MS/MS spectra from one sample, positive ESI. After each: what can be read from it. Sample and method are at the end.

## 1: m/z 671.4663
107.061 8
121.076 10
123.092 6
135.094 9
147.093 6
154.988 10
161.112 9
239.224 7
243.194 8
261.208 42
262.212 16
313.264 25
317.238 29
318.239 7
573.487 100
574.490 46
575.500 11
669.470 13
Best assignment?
Likely formula C37H67O8P ([M+H]+, ion C37H68O8P+). Class: Glycerophospholipids. (p = 0.97). Retention 7.5 min.
Assigned peaks: 243.194 = C14H27O3+ | 573.487 = C37H65O4+ (H3PO4 lost)

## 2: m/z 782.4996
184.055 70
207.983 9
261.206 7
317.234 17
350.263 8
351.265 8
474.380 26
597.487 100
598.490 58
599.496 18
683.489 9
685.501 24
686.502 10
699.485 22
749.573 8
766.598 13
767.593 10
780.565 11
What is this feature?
phosphatidylserine; PS 36:5; C42H72NO10P; [M+H]+. Retention 6.4 min.
Assigned peaks: 261.206 = C14H29O4+ | 317.234 = C17H33O5+ | 351.265 = C18H40O4P+ | 474.380 = C26H52NO6+ | 683.489 = C42H67O7+ (H6NO3P lost) | 685.501 = C42H69O7+ (H4NO3P lost)

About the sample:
Species: Clavulina coralloides
MS platform: impact HD
Run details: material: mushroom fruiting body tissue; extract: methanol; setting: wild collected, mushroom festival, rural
Dataset: Mount Pisgah Mushrooms 2019 Samples
